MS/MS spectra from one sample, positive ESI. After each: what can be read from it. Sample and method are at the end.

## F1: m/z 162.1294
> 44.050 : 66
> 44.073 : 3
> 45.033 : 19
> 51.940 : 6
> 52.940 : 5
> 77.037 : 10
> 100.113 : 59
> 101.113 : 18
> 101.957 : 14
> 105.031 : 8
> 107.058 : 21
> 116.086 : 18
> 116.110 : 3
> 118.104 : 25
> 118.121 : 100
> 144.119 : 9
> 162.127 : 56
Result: Unknown.

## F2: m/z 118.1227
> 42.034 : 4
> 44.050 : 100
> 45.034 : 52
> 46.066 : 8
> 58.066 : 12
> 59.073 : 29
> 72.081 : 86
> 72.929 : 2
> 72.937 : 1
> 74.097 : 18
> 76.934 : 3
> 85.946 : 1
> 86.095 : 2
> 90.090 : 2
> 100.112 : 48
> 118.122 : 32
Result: C6H15NO, seen as [M+H]+. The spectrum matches N,N-Diethylethanolamine, CCN(CC)CCO (MSI level 2). May be an in-source fragment of F1.
Peak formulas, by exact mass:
118.122 precursor
100.112 C6H14N+
74.097 C4H12N+
72.081 C4H10N+
58.066 C3H8N+
46.066 C2H8N+
45.034 C2H5O+
44.050 C2H6N+

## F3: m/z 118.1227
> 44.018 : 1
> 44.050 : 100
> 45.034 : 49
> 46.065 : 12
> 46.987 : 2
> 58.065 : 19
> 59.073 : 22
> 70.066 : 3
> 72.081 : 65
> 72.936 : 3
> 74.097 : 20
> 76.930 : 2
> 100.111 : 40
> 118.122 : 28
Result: N,N-Diethylethanolamine, C6H15NO, [M+H]+, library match (level 2). SMILES CCN(CC)CCO.
Peak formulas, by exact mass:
118.122 precursor
100.111 C6H14N+
74.097 C4H12N+
72.081 C4H10N+
70.066 C4H8N+
58.065 C3H8N+
46.065 C2H8N+
45.034 C2H5O+
44.050 C2H6N+

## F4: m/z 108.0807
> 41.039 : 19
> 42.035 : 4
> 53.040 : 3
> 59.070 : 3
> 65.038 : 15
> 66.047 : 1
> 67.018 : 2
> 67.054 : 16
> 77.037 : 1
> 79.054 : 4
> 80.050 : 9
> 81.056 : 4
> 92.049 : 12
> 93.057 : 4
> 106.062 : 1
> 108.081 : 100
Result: 2,6-Dimethylpyridine, C7H9N, [M+H]+, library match (level 2). SMILES Cc1cccc(C)n1 A positional isomer or stereoisomer could give the same spectrum.
Peak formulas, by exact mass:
108.081 precursor
93.057 C6H7N+•
92.049 C6H6N+
80.050 C5H6N+
79.054 C6H7+
67.054 C5H7+
65.038 C5H5+
42.035 C2H4N+
41.039 C3H5+

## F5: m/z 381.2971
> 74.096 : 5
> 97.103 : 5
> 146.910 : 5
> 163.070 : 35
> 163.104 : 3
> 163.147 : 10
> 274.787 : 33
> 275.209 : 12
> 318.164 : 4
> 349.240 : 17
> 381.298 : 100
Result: No confident match or formula.

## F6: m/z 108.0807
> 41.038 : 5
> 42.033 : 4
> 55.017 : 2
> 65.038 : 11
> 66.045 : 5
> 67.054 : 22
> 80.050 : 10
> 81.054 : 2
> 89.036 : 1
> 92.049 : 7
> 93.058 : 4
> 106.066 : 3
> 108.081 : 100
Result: C7H9N, seen as [M+H]+. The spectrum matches 2,6-Dimethylpyridine, Cc1cccc(C)n1 (MSI level 2).
Peak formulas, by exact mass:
108.081 precursor
93.058 C6H7N+•
92.049 C6H6N+
80.050 C5H6N+
67.054 C5H7+
65.038 C5H5+
42.033 C2H4N+
41.038 C3H5+

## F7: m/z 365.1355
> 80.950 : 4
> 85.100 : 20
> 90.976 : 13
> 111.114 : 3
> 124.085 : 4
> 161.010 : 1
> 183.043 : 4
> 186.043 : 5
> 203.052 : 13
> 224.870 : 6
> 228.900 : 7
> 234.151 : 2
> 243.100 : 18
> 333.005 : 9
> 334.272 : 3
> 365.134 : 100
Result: No annotation.

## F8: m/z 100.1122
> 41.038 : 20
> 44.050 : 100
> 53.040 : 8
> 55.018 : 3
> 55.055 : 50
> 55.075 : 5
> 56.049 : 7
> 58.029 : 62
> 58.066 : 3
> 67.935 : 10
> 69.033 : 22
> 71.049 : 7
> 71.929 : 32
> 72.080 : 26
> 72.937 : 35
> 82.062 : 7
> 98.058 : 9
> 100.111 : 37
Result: Likely formula C6H13N ([M+H]+, ion C6H14N+). (p = 0.96).
Structure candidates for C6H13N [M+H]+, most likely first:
CC1CCCCN1, p=13%
Cyclohexylamine, NC1CCCCC1, p=6%
2,5-dimethylpyrrolidine, CC1CCC(C)N1, p=3%
none of these, p=78%
Peak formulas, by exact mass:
100.111 precursor
72.080 C4H10N+
56.049 C3H6N+
55.055 C4H7+
44.050 C2H6N+
41.038 C3H5+

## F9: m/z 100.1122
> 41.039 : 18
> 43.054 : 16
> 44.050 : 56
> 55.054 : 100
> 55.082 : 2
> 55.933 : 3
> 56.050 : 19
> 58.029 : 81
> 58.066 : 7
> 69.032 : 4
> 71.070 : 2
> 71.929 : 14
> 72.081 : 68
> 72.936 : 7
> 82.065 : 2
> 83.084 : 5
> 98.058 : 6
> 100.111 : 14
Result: Likely formula C6H13N ([M+H]+, ion C6H14N+). (p = 0.96).
Structure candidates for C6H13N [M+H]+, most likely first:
CC1CCCCN1, p=13%
Cyclohexylamine, NC1CCCCC1, p=6%
2,5-dimethylpyrrolidine, CC1CCC(C)N1, p=3%
none of these, p=78%
Peak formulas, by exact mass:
72.081 C4H10N+
56.050 C3H6N+
55.054 C4H7+
44.050 C2H6N+
43.054 C3H7+
41.039 C3H5+

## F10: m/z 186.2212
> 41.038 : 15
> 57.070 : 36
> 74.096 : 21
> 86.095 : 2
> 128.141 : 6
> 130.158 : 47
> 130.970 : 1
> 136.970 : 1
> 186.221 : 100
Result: The ion is C12H28N+. Likely class: Organonitrogen compounds. (p = 1.00).
Peak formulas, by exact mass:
186.221 precursor
130.158 C8H20N+
74.096 C4H12N+
57.070 C4H9+
41.038 C3H5+

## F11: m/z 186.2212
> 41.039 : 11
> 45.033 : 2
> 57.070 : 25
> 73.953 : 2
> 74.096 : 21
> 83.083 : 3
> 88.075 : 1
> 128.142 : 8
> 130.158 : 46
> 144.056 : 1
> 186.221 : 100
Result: The ion is C12H28N+. Likely class: Organonitrogen compounds. (p = 1.00).
Peak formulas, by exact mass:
186.221 precursor
130.158 C8H20N+
128.142 C8H18N+
74.096 C4H12N+
57.070 C4H9+
41.039 C3H5+

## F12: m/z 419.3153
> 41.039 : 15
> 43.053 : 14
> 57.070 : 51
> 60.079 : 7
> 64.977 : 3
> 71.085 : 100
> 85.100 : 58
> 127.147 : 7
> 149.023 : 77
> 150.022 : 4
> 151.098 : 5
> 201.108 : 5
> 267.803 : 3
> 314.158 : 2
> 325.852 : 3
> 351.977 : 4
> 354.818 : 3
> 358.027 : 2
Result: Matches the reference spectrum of Bis(3,5,5-trimethylhexyl) phthalate. Formula C26H42O4, ion [M+H]+, structure CC(CCOC(=O)c1ccccc1C(=O)OCCC(C)CC(C)(C)C)CC(C)(C)C. Stereochemistry is not determined.
Peak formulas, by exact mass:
149.023 C8H5O3+
85.100 C6H13+
71.085 C5H11+
57.070 C4H9+

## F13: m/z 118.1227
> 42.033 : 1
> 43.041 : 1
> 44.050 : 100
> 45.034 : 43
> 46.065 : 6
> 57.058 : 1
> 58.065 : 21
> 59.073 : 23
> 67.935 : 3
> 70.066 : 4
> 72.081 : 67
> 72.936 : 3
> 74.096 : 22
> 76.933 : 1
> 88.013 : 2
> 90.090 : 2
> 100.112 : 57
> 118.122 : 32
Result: C6H15NO, seen as [M+H]+. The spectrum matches N,N-Diethylethanolamine, CCN(CC)CCO (MSI level 2). A positional isomer or stereoisomer could give the same spectrum.
Peak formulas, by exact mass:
118.122 precursor
100.112 C6H14N+
74.096 C4H12N+
72.081 C4H10N+
70.066 C4H8N+
58.065 C3H8N+
46.065 C2H8N+
45.034 C2H5O+
44.050 C2H6N+

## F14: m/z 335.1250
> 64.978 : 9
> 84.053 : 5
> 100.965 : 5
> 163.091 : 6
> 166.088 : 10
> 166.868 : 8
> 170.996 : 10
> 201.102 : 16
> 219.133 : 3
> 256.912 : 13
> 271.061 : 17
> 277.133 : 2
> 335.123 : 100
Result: Not annotated.

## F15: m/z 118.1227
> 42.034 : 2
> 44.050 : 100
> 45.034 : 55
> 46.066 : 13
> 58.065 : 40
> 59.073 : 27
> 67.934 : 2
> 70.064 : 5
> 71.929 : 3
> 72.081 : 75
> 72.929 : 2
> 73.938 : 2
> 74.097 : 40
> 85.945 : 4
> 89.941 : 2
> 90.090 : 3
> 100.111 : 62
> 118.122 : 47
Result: Putatively N,N-Diethylethanolamine (C6H15NO, [M+H]+): CCN(CC)CCO. (Organonitrogen compounds).
Peak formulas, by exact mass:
118.122 precursor
100.111 C6H14N+
74.097 C4H12N+
72.081 C4H10N+
70.064 C4H8N+
58.065 C3H8N+
46.066 C2H8N+
45.034 C2H5O+
44.050 C2H6N+

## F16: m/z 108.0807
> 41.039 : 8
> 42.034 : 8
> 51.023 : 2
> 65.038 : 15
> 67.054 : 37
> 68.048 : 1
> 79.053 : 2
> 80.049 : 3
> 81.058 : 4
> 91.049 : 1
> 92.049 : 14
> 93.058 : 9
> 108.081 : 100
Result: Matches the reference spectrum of 2,6-Dimethylpyridine. Formula C7H9N, ion [M+H]+, structure Cc1cccc(C)n1.
Peak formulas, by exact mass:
108.081 precursor
93.058 C6H7N+•
92.049 C6H6N+
80.049 C5H6N+
79.053 C6H7+
67.054 C5H7+
65.038 C5H5+
42.034 C2H4N+
41.039 C3H5+

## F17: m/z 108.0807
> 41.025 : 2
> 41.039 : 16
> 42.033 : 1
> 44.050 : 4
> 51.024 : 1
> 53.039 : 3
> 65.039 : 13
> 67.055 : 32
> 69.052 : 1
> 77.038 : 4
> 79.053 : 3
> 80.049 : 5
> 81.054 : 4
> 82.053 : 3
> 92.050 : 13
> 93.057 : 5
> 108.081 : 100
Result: Formula C7H9N, ion [M+H]+. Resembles 2,6-Dimethylpyridine (Cc1cccc(C)n1) but not peak for peak; possibly an isomer. Compound class: Organoheterocyclic compounds / Pyridines and derivatives.
Peak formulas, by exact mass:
108.081 precursor
93.057 C6H7N+•
92.050 C6H6N+
80.049 C5H6N+
67.055 C5H7+
65.039 C5H5+
42.033 C2H4N+
41.039 C3H5+

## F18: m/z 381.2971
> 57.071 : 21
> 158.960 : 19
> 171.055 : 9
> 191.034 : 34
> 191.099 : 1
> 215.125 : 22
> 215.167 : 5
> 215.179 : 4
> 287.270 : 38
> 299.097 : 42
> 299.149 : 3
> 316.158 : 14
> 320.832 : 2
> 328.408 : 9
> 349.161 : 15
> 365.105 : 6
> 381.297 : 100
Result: No confident match or formula.

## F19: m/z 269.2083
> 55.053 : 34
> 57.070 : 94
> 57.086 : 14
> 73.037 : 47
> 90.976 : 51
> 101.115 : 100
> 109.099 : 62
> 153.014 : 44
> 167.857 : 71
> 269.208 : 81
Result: Not annotated.

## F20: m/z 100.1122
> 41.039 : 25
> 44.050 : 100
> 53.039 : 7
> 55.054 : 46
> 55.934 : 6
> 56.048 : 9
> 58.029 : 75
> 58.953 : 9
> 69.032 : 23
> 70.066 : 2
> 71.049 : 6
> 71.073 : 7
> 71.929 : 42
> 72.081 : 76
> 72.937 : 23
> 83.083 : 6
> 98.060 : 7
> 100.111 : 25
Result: Likely formula C6H13N ([M+H]+, ion C6H14N+). (p = 0.97).
Structure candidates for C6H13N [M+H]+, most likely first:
CC1CCCCN1, p=13%
Cyclohexylamine, NC1CCCCC1, p=6%
2,5-dimethylpyrrolidine, CC1CCC(C)N1, p=3%
none of these, p=78%
Peak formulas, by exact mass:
100.111 precursor
72.081 C4H10N+
56.048 C3H6N+
55.054 C4H7+
53.039 C4H5+
44.050 C2H6N+
41.039 C3H5+

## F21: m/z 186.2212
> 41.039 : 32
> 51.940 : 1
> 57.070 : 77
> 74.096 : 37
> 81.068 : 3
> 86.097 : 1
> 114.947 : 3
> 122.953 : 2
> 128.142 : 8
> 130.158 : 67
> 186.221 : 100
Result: The ion is C12H28N+. Likely class: Organonitrogen compounds. (p = 1.00).
Peak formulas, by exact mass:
186.221 precursor
130.158 C8H20N+
74.096 C4H12N+
57.070 C4H9+
41.039 C3H5+

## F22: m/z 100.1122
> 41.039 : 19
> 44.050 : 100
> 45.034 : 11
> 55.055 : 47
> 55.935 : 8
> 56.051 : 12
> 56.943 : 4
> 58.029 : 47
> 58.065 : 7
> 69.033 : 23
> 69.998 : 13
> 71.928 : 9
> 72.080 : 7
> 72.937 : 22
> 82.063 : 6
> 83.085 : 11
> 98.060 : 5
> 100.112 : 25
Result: Likely formula C6H13N ([M+H]+, ion C6H14N+). (p = 0.95).
Structure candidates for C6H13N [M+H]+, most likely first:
CC1CCCCN1, p=13%
Cyclohexylamine, NC1CCCCC1, p=6%
2,5-dimethylpyrrolidine, CC1CCC(C)N1, p=3%
none of these, p=78%
Peak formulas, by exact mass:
100.112 precursor
83.085 C6H11+
72.080 C4H10N+
58.065 C3H8N+
55.055 C4H7+
44.050 C2H6N+
41.039 C3H5+

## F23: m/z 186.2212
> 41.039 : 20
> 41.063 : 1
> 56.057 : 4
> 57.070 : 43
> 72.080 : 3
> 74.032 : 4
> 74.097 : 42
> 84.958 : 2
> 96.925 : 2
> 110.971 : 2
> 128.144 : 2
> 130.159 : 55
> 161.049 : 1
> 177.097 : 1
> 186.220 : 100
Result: The ion is C12H28N+. Likely class: Organonitrogen compounds. (p = 1.00).
Peak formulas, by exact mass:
186.220 precursor
130.159 C8H20N+
74.097 C4H12N+
72.080 C4H10N+
57.070 C4H9+
41.039 C3H5+

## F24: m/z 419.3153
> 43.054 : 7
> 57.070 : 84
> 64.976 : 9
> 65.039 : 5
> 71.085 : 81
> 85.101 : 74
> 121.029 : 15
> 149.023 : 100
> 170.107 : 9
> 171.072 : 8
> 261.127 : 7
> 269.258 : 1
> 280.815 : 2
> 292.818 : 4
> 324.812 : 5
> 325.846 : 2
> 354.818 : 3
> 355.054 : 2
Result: Putatively Diisononyl phthalate (C26H42O4, [M+H]+): CC(C)CCCCCCOC(=O)c1ccccc1C(=O)OCCCCCCC(C)C A positional isomer or stereoisomer could give the same spectrum.
Peak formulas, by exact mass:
149.023 C8H5O3+
121.029 C7H5O2+
85.101 C6H13+
71.085 C5H11+
57.070 C4H9+

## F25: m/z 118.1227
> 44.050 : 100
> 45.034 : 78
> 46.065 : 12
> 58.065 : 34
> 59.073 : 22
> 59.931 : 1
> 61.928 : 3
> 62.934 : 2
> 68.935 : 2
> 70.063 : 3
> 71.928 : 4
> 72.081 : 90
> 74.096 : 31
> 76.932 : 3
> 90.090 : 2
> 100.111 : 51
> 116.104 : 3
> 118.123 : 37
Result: Neutral formula C6H15NO ([M+H]+); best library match N,N-Diethylethanolamine, SMILES CCN(CC)CCO. Isomers are not excluded.
Peak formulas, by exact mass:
118.123 precursor
100.111 C6H14N+
74.096 C4H12N+
72.081 C4H10N+
58.065 C3H8N+
46.065 C2H8N+
45.034 C2H5O+
44.050 C2H6N+

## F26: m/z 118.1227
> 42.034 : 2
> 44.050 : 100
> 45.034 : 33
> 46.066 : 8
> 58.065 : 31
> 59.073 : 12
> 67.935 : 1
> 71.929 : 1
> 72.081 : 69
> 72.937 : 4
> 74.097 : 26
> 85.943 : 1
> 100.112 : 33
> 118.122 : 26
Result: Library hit: N,N-Diethylethanolamine; C6H15NO; [M+H]+; C(CO)N(CC)CC. Regioisomers cannot be ruled out by MS2. Compound class: Organonitrogen compounds.
Peak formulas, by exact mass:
118.122 precursor
100.112 C6H14N+
74.097 C4H12N+
72.081 C4H10N+
58.065 C3H8N+
46.066 C2H8N+
45.034 C2H5O+
44.050 C2H6N+

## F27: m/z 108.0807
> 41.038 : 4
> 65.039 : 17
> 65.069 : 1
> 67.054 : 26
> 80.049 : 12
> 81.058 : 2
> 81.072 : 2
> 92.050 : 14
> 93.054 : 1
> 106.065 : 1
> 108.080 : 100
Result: [M+H]+, C7H9N, Cc1cccc(C)n1, 2,6-Dimethylpyridine [level 2] Stereochemistry is not determined. Belongs to Organoheterocyclic compounds > Pyridines and derivatives.
Peak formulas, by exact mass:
108.080 precursor
92.050 C6H6N+
80.049 C5H6N+
67.054 C5H7+
65.039 C5H5+
41.038 C3H5+

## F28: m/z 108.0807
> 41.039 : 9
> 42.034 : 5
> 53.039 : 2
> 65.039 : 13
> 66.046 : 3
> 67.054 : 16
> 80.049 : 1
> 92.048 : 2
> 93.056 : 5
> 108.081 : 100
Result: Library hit: 2,6-Dimethylpyridine; C7H9N; [M+H]+; c1(C)cccc(C)n1. No standard was run, so an isomer is possible. Class: Organoheterocyclic compounds > Pyridines and derivatives.
Peak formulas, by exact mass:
108.081 precursor
93.056 C6H7N+•
80.049 C5H6N+
67.054 C5H7+
65.039 C5H5+
42.034 C2H4N+
41.039 C3H5+

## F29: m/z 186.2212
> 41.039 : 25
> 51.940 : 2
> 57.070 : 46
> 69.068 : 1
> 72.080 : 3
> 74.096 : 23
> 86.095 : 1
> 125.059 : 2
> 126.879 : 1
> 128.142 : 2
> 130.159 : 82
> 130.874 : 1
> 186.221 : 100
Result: The ion is C12H28N+. Likely class: Organonitrogen compounds. (p = 1.00).
Peak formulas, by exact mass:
186.221 precursor
130.159 C8H20N+
74.096 C4H12N+
57.070 C4H9+
41.039 C3H5+

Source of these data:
Organism: Homo sapiens
MS platform: 6545 Q-TOF LC/MS
Study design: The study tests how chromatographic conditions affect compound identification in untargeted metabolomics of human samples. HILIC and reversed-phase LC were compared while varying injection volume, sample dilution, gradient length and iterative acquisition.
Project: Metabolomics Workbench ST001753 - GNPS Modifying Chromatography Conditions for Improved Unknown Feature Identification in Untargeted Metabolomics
